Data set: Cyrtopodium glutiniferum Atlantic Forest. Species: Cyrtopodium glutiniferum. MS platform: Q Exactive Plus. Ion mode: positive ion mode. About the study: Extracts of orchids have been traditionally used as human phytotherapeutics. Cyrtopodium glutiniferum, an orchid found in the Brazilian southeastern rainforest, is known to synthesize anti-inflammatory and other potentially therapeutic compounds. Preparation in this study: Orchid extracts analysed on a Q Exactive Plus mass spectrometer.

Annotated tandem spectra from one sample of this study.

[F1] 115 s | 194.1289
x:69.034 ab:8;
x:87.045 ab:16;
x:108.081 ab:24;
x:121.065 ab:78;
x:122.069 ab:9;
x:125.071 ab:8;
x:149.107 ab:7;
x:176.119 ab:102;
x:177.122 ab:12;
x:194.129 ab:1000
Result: Composition C10H16N3O+; not identified further. Confidence 0.97.
Fragment ions: 69.034 = C4H5O+; 108.081 = C7H10N+ (loss of C3H6N2O); 121.065 = C8H9O+ (loss of C2H7N3); 125.071 = C6H9N2O+ (loss of C4H7N); 149.107 = C9H13N2+ (loss of CH3NO); 176.119 = C10H14N3+ (loss of H2O); 194.129 = C10H16N3O+ (precursor)

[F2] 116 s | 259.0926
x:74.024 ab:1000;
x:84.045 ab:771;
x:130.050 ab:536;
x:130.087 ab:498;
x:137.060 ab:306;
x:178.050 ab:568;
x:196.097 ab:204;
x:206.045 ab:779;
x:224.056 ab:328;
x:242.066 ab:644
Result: Composition C10H15N2O6+; not identified further. Confidence 1.00.
Fragment ions: 74.024 = C2H4NO2+; 84.045 = C4H6NO+; 130.050 = C5H8NO3+; 130.087 = C6H12NO2+; 137.060 = C8H9O2+; 178.050 = C9H8NO3+ (loss of CH7NO3); 206.045 = C10H8NO4+ (loss of 2 H2O + NH3); 224.056 = C10H10NO5+ (loss of H2O + NH3); 242.066 = C10H12NO6+ (loss of NH3)

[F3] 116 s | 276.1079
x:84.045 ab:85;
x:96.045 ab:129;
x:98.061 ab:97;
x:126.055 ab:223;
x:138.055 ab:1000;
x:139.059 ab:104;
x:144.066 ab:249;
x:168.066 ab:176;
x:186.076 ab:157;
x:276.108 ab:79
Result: Composition C11H18NO7+; not identified further. Likely class: Organooxygen compounds. Confidence 1.00.
Fragment ions: 84.045 = C4H6NO+; 96.045 = C5H6NO+; 98.061 = C5H8NO+; 126.055 = C6H8NO2+; 138.055 = C7H8NO2+; 144.066 = C6H10NO3+; 168.066 = C8H10NO3+; 186.076 = C8H12NO4+ (loss of C3H6O3); 276.108 = C11H18NO7+ (precursor)

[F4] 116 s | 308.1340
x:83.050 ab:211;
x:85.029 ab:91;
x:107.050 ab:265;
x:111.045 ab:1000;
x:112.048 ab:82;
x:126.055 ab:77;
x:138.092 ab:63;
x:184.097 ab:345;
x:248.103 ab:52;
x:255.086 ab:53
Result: Composition C12H22NO8+; not identified further. Confidence 1.00.
Fragment ions: 83.050 = C5H7O+; 85.029 = C4H5O2+; 107.050 = C7H7O+; 111.045 = C6H7O2+; 184.097 = C9H14NO3+; 255.086 = C12H15O6+ (loss of 2 H2O + NH3)

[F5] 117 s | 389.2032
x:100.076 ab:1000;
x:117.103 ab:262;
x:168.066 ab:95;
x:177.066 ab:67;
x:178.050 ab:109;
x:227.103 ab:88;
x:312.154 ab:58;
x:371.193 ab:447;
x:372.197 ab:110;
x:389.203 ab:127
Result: C16H29N4O7+; most likely C16H28N4O7 as [M+H]+. No structure assigned. Confidence 0.94.
Fragment ions: 100.076 = C5H10NO+; 117.103 = C5H13N2O+; 168.066 = C8H10NO3+; 177.066 = C9H9N2O2+; 178.050 = C9H8NO3+; 227.103 = C10H15N2O4+; 371.193 = C16H27N4O6+ (loss of H2O); 389.203 = C16H29N4O7+ (precursor)
Structure candidates for C16H28N4O7 [M+H]+, most likely first: CC(=O)NCCCNC(=O)CC(O)(CC(=O)NCCCNC(C)=O)C(=O)O (in silico), p=21%; none of these, p=79%

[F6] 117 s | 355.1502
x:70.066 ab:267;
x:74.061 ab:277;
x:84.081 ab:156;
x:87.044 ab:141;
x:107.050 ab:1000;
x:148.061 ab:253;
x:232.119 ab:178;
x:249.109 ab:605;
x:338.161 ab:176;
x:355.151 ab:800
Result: C16H23N2O7+; most likely C16H22N2O7 as [M+H]+. No structure assigned. Confidence 0.74.
Fragment ions: 70.066 = C4H8N+; 74.061 = C3H8NO+; 84.081 = C5H10N+; 87.044 = C4H7O2+; 107.050 = C7H7O+; 148.061 = C5H10NO4+; 232.119 = C10H18NO5+; 249.109 = C9H17N2O6+; 355.151 = C16H23N2O7+ (precursor)

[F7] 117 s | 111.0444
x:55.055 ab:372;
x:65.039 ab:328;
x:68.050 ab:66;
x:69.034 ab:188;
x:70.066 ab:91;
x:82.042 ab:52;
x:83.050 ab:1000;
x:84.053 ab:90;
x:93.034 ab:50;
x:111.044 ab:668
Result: C6H7O2+; most likely C6H6O2 as [M+H]+. No structure assigned. Confidence 0.94.
Fragment ions: 55.055 = C4H7+ (loss of C2O2); 65.039 = C5H5+ (loss of CH2O2); 69.034 = C4H5O+ (loss of C2H2O); 83.050 = C5H7O+ (loss of CO); 93.034 = C6H5O+ (loss of H2O); 111.044 = C6H7O2+ (precursor)
Structure candidates for C6H6O2 [M+H]+, most likely first: 2-Furanacetaldehyde, O=CCc1ccco1, p=12%; Hydroquinone, Oc1ccc(O)cc1, p=5%; Resorcinol, Oc1cccc(O)c1, p=4%; 2-(furan-3-yl)acetaldehyde, O=CCc1ccoc1, p=3%; none of these, p=76%

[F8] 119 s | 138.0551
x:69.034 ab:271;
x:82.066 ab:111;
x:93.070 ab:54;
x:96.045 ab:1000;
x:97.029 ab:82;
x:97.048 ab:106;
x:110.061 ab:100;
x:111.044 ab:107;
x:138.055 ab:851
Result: Composition C7H8NO2+; not identified further. Confidence 1.00.
Fragment ions: 69.034 = C4H5O+ (loss of C3H3NO); 82.066 = C5H8N+ (loss of C2O2); 96.045 = C5H6NO+ (loss of C2H2O); 97.029 = C5H5O2+ (loss of C2H3N); 110.061 = C6H8NO+ (loss of CO); 111.044 = C6H7O2+ (loss of HCN); 138.055 = C7H8NO2+ (precursor)

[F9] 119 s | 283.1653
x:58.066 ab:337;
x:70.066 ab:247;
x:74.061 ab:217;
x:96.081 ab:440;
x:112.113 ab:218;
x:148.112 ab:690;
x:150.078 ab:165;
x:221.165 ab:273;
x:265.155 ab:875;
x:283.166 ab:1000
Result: Best ion formula, uncertain: C14H23N2O4+. Confidence 0.90.
Fragment ions: 58.066 = C3H8N+; 70.066 = C4H8N+; 74.061 = C3H8NO+; 96.081 = C6H10N+; 112.113 = C7H14N+; 148.112 = C10H14N+; 221.165 = C13H21N2O+ (loss of CH2O3); 265.155 = C14H21N2O3+ (loss of H2O); 283.166 = C14H23N2O4+ (precursor)

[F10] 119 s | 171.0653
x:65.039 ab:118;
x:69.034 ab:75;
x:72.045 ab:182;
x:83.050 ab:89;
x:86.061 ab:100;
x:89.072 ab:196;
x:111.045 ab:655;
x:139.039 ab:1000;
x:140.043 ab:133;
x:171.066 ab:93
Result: C8H11O4+; most likely C8H10O4 as [M+H]+. No structure assigned. Confidence 0.96.
Fragment ions: 65.039 = C5H5+; 69.034 = C4H5O+; 83.050 = C5H7O+ (loss of C3H4O3); 111.045 = C6H7O2+ (loss of C2H4O2); 139.039 = C7H7O3+ (loss of CH4O); 171.066 = C8H11O4+ (precursor)

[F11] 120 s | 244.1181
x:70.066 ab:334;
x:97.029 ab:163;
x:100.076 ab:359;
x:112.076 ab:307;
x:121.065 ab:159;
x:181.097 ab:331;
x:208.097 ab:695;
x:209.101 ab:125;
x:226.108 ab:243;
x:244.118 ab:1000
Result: Composition C11H18NO5+; not identified further. Confidence 0.99.
Fragment ions: 70.066 = C4H8N+; 97.029 = C5H5O2+; 100.076 = C5H10NO+; 112.076 = C6H10NO+; 121.065 = C8H9O+; 208.097 = C11H14NO3+ (loss of 2 H2O); 226.108 = C11H16NO4+ (loss of H2O); 244.118 = C11H18NO5+ (precursor)

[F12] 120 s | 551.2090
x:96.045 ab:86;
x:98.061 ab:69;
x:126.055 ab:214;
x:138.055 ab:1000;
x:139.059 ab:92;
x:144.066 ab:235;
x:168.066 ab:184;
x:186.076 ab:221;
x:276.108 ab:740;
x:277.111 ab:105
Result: Composition C22H35N2O14+; not identified further. Confidence 0.94.
Fragment ions: 96.045 = C5H6NO+; 98.061 = C5H8NO+; 126.055 = C6H8NO2+; 138.055 = C7H8NO2+; 144.066 = C6H10NO3+; 168.066 = C8H10NO3+; 186.076 = C8H12NO4+; 276.108 = C11H18NO7+

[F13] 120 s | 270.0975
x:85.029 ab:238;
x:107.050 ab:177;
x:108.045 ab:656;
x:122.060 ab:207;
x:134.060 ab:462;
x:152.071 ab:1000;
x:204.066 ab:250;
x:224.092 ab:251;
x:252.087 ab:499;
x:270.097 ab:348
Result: Composition C12H16NO6+; not identified further. Confidence 0.99.
Fragment ions: 85.029 = C4H5O2+; 107.050 = C7H7O+; 108.045 = C6H6NO+; 122.060 = C7H8NO+; 134.060 = C8H8NO+; 152.071 = C8H10NO2+; 204.066 = C11H10NO3+ (loss of CH6O3); 224.092 = C11H14NO4+ (loss of CH2O2); 252.087 = C12H14NO5+ (loss of H2O); 270.097 = C12H16NO6+ (precursor)

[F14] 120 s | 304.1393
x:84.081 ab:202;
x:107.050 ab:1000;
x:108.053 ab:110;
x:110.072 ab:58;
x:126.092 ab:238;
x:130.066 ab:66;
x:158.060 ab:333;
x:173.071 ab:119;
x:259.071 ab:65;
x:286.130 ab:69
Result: Composition C13H22NO7+; not identified further. Confidence 1.00.
Fragment ions: 84.081 = C5H10N+; 107.050 = C7H7O+; 126.092 = C7H12NO+; 130.066 = C9H8N+; 158.060 = C10H8NO+; 286.130 = C13H20NO6+ (loss of H2O)

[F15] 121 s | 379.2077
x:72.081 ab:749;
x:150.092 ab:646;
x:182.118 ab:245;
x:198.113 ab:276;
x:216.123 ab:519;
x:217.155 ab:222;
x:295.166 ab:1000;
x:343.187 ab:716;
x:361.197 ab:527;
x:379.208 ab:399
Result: C16H31N2O8+; most likely C16H30N2O8 as [M+H]+. No structure assigned. Confidence 0.98.
Fragment ions: 72.081 = C4H10N+; 150.092 = C9H12NO+; 182.118 = C10H16NO2+; 198.113 = C10H16NO3+; 216.123 = C10H18NO4+; 217.155 = C10H21N2O3+; 295.166 = C15H23N2O4+ (loss of CH8O4); 379.208 = C16H31N2O8+ (precursor)
Structure candidates for C16H30N2O8 [M+H]+, most likely first: CC(C)C(NC(=O)C(NCC(=O)C(O)C(O)C(O)CO)C(C)C)C(=O)O (in silico), p=12%; CC(C)C(NC(=O)C(NCC1(O)OC(CO)C(O)C1O)C(C)C)C(=O)O (in silico), p=4%; none of these, p=84%

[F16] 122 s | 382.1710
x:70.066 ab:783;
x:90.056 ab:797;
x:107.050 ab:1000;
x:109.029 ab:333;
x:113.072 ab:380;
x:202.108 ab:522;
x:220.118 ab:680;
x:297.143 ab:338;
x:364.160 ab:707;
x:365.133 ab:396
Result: C15H28NO10+; most likely C15H27NO10 as [M+H]+. No structure assigned. Confidence 0.95.
Fragment ions: 70.066 = C4H8N+; 90.056 = C3H8NO2+; 107.050 = C7H7O+; 109.029 = C6H5O2+; 202.108 = C9H16NO4+; 220.118 = C9H18NO5+

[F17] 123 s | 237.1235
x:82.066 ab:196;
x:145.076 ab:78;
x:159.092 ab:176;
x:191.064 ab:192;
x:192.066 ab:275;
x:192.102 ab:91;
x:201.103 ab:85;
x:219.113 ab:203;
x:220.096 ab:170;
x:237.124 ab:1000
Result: Composition C12H17N2O3+; not identified further. Confidence 0.99.
Fragment ions: 82.066 = C5H8N+; 145.076 = C9H9N2+ (loss of C3H8O3); 159.092 = C10H11N2+ (loss of C2H6O3); 192.066 = C10H10NO3+ (loss of C2H7N); 192.102 = C11H14NO2+ (loss of CH3NO); 201.103 = C12H13N2O+ (loss of 2 H2O); 219.113 = C12H15N2O2+ (loss of H2O); 237.124 = C12H17N2O3+ (precursor)

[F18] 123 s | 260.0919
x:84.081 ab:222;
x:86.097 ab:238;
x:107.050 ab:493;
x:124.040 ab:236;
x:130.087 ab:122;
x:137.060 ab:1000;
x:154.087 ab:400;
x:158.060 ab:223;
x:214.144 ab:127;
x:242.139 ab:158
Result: C14H14NO4+; most likely C14H13NO4 as [M+H]+. No structure assigned. Confidence 0.83.
Fragment ions: 107.050 = C7H7O+; 124.040 = C6H6NO2+; 137.060 = C8H9O2+; 158.060 = C10H8NO+

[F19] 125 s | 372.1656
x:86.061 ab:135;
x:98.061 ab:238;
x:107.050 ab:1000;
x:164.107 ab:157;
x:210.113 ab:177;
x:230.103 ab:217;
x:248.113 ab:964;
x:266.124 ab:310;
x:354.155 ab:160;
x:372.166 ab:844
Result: Composition C17H26NO8+; not identified further. Confidence 0.99.
Fragment ions: 86.061 = C4H8NO+; 98.061 = C5H8NO+; 107.050 = C7H7O+; 164.107 = C10H14NO+; 210.113 = C11H16NO3+; 230.103 = C10H16NO5+; 248.113 = C10H18NO6+; 266.124 = C10H20NO7+; 354.155 = C17H24NO7+ (loss of H2O); 372.166 = C17H26NO8+ (precursor)

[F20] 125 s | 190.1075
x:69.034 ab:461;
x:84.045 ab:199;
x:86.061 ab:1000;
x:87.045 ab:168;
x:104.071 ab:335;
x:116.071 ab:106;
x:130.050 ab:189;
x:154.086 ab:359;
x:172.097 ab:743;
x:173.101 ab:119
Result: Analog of Hopantenic acid (CC(C)(CO)C(O)C(=O)NCCCC(=O)O); mass difference -44.0262, -C2H4O. That gives C8H15NO4 ([M+H]+). The scaffold is a hypothesis.
Fragment ions: 69.034 = C4H5O+; 84.045 = C4H6NO+; 86.061 = C4H8NO+; 87.045 = C4H7O2+; 104.071 = C4H10NO2+ (loss of C4H6O2); 130.050 = C5H8NO3+ (loss of C3H8O); 154.086 = C8H12NO2+ (loss of 2 H2O); 172.097 = C8H14NO3+ (loss of H2O)

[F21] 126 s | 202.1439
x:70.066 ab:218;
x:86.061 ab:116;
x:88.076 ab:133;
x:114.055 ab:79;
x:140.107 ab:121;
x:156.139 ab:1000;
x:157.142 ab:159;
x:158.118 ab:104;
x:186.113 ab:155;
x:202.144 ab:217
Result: C10H20NO3+; most likely C10H19NO3 as [M+H]+. No structure assigned. Likely class: Carboxylic acids and derivatives. Confidence 0.92.
Fragment ions: 70.066 = C4H8N+; 86.061 = C4H8NO+; 88.076 = C4H10NO+; 114.055 = C5H8NO2+ (loss of C5H12O); 140.107 = C8H14NO+ (loss of C2H6O2); 156.139 = C9H18NO+ (loss of CH2O2); 158.118 = C8H16NO2+ (loss of C2H4O); 186.113 = C9H16NO3+ (loss of CH4); 202.144 = C10H20NO3+ (precursor)
Structure candidates for C10H19NO3 [M+H]+, most likely first: CC(=O)C(C)NC(CC(C)C)C(=O)O (in silico), p=8%; CCC(C)C(NC(C)C(C)=O)C(=O)O (in silico), p=7%; none of these, p=85%

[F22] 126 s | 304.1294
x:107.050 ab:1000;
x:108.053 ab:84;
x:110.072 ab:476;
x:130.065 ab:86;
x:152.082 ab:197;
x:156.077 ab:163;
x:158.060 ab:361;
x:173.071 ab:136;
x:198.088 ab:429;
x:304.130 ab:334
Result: C15H18N3O4+; most likely C15H17N3O4 as [M+H]+. No structure assigned. Confidence 0.93.
Fragment ions: 107.050 = C7H7O+; 110.072 = C5H8N3+; 130.065 = C9H8N+; 152.082 = C7H10N3O+; 156.077 = C6H10N3O2+; 158.060 = C10H8NO+; 173.071 = C10H9N2O+; 198.088 = C8H12N3O3+; 304.130 = C15H18N3O4+ (precursor)

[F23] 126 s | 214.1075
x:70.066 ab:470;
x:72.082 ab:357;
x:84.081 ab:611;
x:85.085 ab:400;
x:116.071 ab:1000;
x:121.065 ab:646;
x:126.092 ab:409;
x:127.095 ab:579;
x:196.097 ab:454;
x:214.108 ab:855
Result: Composition C10H16NO4+; not identified further. Confidence 1.00.
Fragment ions: 70.066 = C4H8N+; 72.082 = C4H10N+; 84.081 = C5H10N+; 116.071 = C5H10NO2+ (loss of C5H6O2); 121.065 = C8H9O+ (loss of C2H7NO3); 126.092 = C7H12NO+ (loss of C3H4O3); 196.097 = C10H14NO3+ (loss of H2O); 214.108 = C10H16NO4+ (precursor)

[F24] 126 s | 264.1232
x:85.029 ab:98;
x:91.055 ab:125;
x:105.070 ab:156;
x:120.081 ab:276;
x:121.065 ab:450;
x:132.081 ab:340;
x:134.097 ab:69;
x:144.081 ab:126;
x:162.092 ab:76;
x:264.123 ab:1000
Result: Composition C14H18NO4+; not identified further. Confidence 0.99.
Fragment ions: 85.029 = C4H5O2+; 91.055 = C7H7+; 105.070 = C8H9+; 120.081 = C8H10N+; 121.065 = C8H9O+; 132.081 = C9H10N+; 134.097 = C9H12N+; 144.081 = C10H10N+; 162.092 = C10H12NO+; 264.123 = C14H18NO4+ (precursor)

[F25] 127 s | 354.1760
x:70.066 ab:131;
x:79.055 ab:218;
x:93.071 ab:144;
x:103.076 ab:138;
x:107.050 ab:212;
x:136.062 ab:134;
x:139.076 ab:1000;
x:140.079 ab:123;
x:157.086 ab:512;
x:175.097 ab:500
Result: C14H28NO9+; most likely C14H24O9 as [M+NH4]+. No structure assigned. Confidence 0.94.
Fragment ions: 79.055 = C6H7+; 93.071 = C7H9+; 103.076 = C5H11O2+; 107.050 = C7H7O+; 139.076 = C8H11O2+; 157.086 = C8H13O3+; 175.097 = C8H15O4+
Structure candidates for C14H24O9 [M+NH4]+, most likely first: O=C(O)CC1(O)CCC(OC2OC(CO)C(O)C(O)C2O)CC1 (in silico), p=9%; O=C(O)CC1(OC2OC(CO)C(O)C(O)C2O)CCC(O)CC1, p=9%; none of these, p=82%

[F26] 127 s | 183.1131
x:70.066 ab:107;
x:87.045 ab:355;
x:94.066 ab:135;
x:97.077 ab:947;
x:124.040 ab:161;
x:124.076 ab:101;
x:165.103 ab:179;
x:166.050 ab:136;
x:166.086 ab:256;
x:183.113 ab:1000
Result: Best ion formula, uncertain: C9H15N2O2+. Confidence 0.65.
Fragment ions: 70.066 = C4H8N+; 87.045 = C4H7O2+ (loss of C5H8N2); 94.066 = C6H8N+ (loss of C3H7NO2); 97.077 = C5H9N2+ (loss of C4H6O2); 124.040 = C6H6NO2+ (loss of C3H9N); 124.076 = C7H10NO+ (loss of C2H5NO); 165.103 = C9H13N2O+ (loss of H2O); 166.086 = C9H12NO2+ (loss of NH3); 183.113 = C9H15N2O2+ (precursor)

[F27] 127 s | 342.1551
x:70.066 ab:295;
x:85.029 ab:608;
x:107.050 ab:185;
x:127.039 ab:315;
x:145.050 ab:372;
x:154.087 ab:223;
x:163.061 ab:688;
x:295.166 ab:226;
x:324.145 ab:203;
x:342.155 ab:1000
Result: Composition C16H24NO7+; not identified further. Confidence 0.98.
Fragment ions: 70.066 = C4H8N+; 85.029 = C4H5O2+; 107.050 = C7H7O+; 127.039 = C6H7O3+; 145.050 = C6H9O4+; 154.087 = C8H12NO2+; 163.061 = C6H11O5+; 324.145 = C16H22NO6+ (loss of H2O); 342.155 = C16H24NO7+ (precursor)

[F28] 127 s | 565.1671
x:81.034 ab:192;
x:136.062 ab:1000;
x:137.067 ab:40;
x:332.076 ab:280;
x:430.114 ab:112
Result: C20H26N10O8P+; most likely C20H25N10O8P as [M+H]+. No structure assigned. Likely class: Purine nucleotides. Confidence 0.97.
Fragment ions: 81.034 = C5H5O+; 136.062 = C5H6N5+
Structure candidates for C20H25N10O8P [M+H]+, most likely first: dApdA, Nc1ncnc2c1ncn2C1CC(O)C(COP(=O)(O)OC2CC(n3cnc4c(N)ncnc43)OC2CO)O1, p=26%; Nc1ncnc2c1ncn2C1CC(O)C(COP(=O)(O)OCC2OC(n3cnc4c(N)ncnc43)CC2O)O1, p=19%; none of these, p=55%

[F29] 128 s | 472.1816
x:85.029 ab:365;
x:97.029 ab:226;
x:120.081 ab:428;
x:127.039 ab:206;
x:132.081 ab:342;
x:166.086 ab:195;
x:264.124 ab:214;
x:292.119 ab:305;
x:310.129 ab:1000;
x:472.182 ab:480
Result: Composition C21H30NO11+; not identified further. Confidence 0.99.
Fragment ions: 85.029 = C4H5O2+; 97.029 = C5H5O2+; 120.081 = C8H10N+; 127.039 = C6H7O3+; 132.081 = C9H10N+; 166.086 = C9H12NO2+; 264.124 = C14H18NO4+; 292.119 = C15H18NO5+; 310.129 = C15H20NO6+; 472.182 = C21H30NO11+ (precursor)

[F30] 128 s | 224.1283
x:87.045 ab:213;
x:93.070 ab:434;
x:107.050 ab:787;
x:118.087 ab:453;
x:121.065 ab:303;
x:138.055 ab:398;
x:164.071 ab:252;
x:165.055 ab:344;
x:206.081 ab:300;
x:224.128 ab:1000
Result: Composition C12H18NO3+; not identified further. Confidence 1.00.
Fragment ions: 87.045 = C4H7O2+; 93.070 = C7H9+; 107.050 = C7H7O+; 118.087 = C5H12NO2+; 121.065 = C8H9O+; 138.055 = C7H8NO2+ (loss of C5H10O); 164.071 = C9H10NO2+ (loss of C3H8O); 165.055 = C9H9O3+ (loss of C3H9N); 224.128 = C12H18NO3+ (precursor)

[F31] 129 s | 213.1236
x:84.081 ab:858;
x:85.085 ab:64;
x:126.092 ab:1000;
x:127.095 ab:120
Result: Composition C10H17N2O3+; not identified further. Confidence 0.99.
Fragment ions: 84.081 = C5H10N+; 126.092 = C7H12NO+ (loss of C3H5NO2)

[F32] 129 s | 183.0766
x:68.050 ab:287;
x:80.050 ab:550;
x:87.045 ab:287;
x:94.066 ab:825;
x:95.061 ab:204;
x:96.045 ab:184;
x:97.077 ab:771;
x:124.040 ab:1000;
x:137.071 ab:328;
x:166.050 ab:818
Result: C8H11N2O3+; most likely C8H10N2O3 as [M+H]+. No structure assigned. Confidence 0.82.
Fragment ions: 68.050 = C4H6N+; 80.050 = C5H6N+; 87.045 = C4H7O2+ (loss of C4H4N2O); 94.066 = C6H8N+ (loss of C2H3NO3); 95.061 = C5H7N2+ (loss of C3H4O3); 96.045 = C5H6NO+ (loss of C3H5NO2); 97.077 = C5H9N2+ (loss of C3H2O3); 124.040 = C6H6NO2+ (loss of C2H5NO); 137.071 = C7H9N2O+ (loss of CH2O2); 166.050 = C8H8NO3+ (loss of NH3)

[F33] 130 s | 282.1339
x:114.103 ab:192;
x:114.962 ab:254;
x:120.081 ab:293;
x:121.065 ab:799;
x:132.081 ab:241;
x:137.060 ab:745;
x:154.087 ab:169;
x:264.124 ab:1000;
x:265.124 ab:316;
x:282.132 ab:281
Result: Composition C14H20NO5+; not identified further. Confidence 0.99.
Fragment ions: 120.081 = C8H10N+; 121.065 = C8H9O+; 132.081 = C9H10N+; 137.060 = C8H9O2+; 154.087 = C8H12NO2+; 264.124 = C14H18NO4+ (loss of H2O); 282.132 = C14H20NO5+ (precursor)
Structure candidates for C14H19NO5 [M+H]+, most likely first: O=C(O)CCCC(NCCc1ccc(O)cc1)C(=O)O, p=10%; none of these, p=90%

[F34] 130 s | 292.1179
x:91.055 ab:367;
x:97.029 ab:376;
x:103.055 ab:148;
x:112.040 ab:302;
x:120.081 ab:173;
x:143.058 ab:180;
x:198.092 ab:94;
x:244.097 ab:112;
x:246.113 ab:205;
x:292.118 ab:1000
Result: Best ion formula, uncertain: C15H18NO5+. Confidence 0.77.
Fragment ions: 91.055 = C7H7+; 97.029 = C5H5O2+; 103.055 = C8H7+; 112.040 = C5H6NO2+; 120.081 = C8H10N+; 198.092 = C13H12NO+ (loss of C2H6O4); 244.097 = C14H14NO3+ (loss of CH4O2); 246.113 = C14H16NO3+ (loss of CH2O2); 292.118 = C15H18NO5+ (precursor)

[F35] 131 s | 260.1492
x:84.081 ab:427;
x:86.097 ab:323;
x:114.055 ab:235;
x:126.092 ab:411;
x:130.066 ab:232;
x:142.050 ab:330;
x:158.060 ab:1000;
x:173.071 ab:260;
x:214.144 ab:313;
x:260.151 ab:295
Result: Composition C12H22NO5+; not identified further. Confidence 0.98.
Fragment ions: 84.081 = C5H10N+; 86.097 = C5H12N+; 114.055 = C5H8NO2+; 126.092 = C7H12NO+; 130.066 = C9H8N+; 142.050 = C6H8NO3+; 158.060 = C10H8NO+; 214.144 = C11H20NO3+ (loss of CH2O2); 260.151 = C12H22NO5+ (precursor)

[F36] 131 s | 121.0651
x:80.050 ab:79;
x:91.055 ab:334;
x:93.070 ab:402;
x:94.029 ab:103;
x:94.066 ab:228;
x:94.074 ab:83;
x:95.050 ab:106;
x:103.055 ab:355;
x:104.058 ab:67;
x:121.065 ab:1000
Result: Composition C8H9O+; not identified further. Confidence 1.00.
Fragment ions: 91.055 = C7H7+ (loss of CH2O); 93.070 = C7H9+ (loss of CO); 95.050 = C6H7O+ (loss of C2H2); 103.055 = C8H7+ (loss of H2O); 121.065 = C8H9O+ (precursor)

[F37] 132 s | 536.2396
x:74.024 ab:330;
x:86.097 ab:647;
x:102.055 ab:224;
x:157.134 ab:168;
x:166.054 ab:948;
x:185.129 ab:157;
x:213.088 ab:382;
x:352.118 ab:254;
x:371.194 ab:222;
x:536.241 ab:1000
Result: C21H38N5O9S+; most likely C21H37N5O9S as [M+H]+. No structure assigned. Confidence 0.95.
Fragment ions: 74.024 = C2H4NO2+; 86.097 = C5H12N+; 102.055 = C4H8NO2+; 157.134 = C8H17N2O+; 166.054 = C5H12NO3S+; 185.129 = C9H17N2O2+; 213.088 = C9H13N2O4+; 352.118 = C12H22N3O7S+; 371.194 = C16H27N4O6+; 536.241 = C21H38N5O9S+ (precursor)

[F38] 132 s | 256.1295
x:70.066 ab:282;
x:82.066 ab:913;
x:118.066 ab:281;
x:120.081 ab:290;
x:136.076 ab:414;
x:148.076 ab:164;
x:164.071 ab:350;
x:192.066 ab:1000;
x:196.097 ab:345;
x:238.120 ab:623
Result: Best ion formula, uncertain: C11H18N3O4+. Confidence 0.79.
Fragment ions: 70.066 = C4H8N+; 82.066 = C5H8N+; 118.066 = C8H8N+; 120.081 = C8H10N+; 136.076 = C8H10NO+; 148.076 = C9H10NO+; 164.071 = C9H10NO2+ (loss of C2H8N2O2); 192.066 = C10H10NO3+ (loss of CH8N2O); 196.097 = C10H14NO3+ (loss of CH4N2O); 238.120 = C11H16N3O3+ (loss of H2O)
